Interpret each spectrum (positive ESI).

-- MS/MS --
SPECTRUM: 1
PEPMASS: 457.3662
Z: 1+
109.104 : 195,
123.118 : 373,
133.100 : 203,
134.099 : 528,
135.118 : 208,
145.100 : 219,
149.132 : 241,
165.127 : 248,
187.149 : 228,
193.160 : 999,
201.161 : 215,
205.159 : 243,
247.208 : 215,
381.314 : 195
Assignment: Composition C30H49O3+; not identified further. Confidence 0.91. RT = 6.0 min.
Annotated peaks: 381.314 = C27H41O+; 205.159 = C14H21O+; 201.161 = C15H21+; 193.160 = C13H21O+; 187.149 = C14H19+; 165.127 = C11H17O+; 149.132 = C11H17+; 145.100 = C11H13+; 135.118 = C10H15+; 133.100 = C10H13+; 123.118 = C9H15+

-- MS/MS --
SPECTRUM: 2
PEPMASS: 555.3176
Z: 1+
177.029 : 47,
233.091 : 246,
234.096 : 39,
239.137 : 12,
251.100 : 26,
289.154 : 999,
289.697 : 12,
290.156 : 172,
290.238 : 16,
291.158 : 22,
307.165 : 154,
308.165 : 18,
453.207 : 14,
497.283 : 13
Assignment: Composition C24H54NaO8P2+; not identified further. Class: Organic phosphoric acids and derivatives. Confidence 0.98. RT = 6.2 min

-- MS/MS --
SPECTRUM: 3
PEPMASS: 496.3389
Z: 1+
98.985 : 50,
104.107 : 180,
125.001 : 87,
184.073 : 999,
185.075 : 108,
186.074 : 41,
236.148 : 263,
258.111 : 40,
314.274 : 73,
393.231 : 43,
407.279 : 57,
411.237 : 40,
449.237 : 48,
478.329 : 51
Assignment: Composition C24H51NO7P+; not identified further. Confidence 1.00. RT = 6.3 min.
Annotated peaks: 478.329 = C24H49NO6P+; 186.074 = C8H12NO4+; 125.001 = C2H6O4P+; 104.107 = C5H14NO+; 98.985 = H4O4P+

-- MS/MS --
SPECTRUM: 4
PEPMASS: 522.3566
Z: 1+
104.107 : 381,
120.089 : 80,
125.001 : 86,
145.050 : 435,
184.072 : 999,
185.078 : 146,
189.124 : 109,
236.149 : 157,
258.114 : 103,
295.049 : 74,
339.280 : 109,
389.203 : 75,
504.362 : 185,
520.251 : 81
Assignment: Composition C26H53NO7P+; not identified further. Class: Glycerophospholipids. Confidence 0.90. RT = 6.4 min.
Annotated peaks: 184.072 = C5H15NO4P+; 145.050 = C6H9O4+; 125.001 = C2H6O4P+; 104.107 = C5H14NO+

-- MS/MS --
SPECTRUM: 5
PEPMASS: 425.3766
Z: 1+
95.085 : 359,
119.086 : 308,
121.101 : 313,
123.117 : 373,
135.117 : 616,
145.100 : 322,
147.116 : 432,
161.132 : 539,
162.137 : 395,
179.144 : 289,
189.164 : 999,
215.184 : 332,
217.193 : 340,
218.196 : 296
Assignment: Composition C30H49O+; not identified further. Confidence 1.00. RT = 7.4 min.
Ranked candidates: Uvaol, CC1CCC2(CO)CCC3(C)C(=CCC4C5(C)CCC(O)C(C)(C)C5CCC43C)C2C1C as [M+H-H2O]+, p=16%; Protopanaxadiol, CC(C)=CCCC(C)(O)C1CCC2(C)C1C(O)CC1C3(C)CCC(O)C(C)(C)C3CCC12C as [M+H-2H2O]+, p=8%; Daturadiol, CC1(C)CCC2(C)CCC3(C)C(=CCC4C5(C)CCC(O)C(C)(C)C5C(O)CC43C)C2C1 as [M+H-H2O]+, p=5%; Dipterocarpol, CC(C)=CCCC(C)(O)C1CCC2(C)C1CCC1C3(C)CCC(=O)C(C)(C)C3CCC12C as [M+H-H2O]+, p=4%; 16alpha-hydroxy-beta-amyrin, CC1(C)CCC2(C)C(O)CC3(C)C(=CCC4C5(C)CCC(O)C(C)(C)C5CCC43C)C2C1 as [M+H-H2O]+, p=4%; other, p=63%
Annotated peaks: 217.193 = C16H25+; 189.164 = C14H21+; 179.144 = C12H19O+; 161.132 = C12H17+; 147.116 = C11H15+; 145.100 = C11H13+; 135.117 = C10H15+; 123.117 = C9H15+; 121.101 = C9H13+; 119.086 = C9H11+; 95.085 = C7H11+

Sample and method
Source given for the study: Scleractinia
Mass spectrometer: maXis
Preparation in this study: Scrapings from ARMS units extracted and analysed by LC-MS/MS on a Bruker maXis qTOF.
This injection: setting: coral reef with pH gradient, Papua New Guinea; material: ARMS unit scrapings; method: maXis qTOF LC-MS
Title: Papua New Guinea pH gradient ARMS
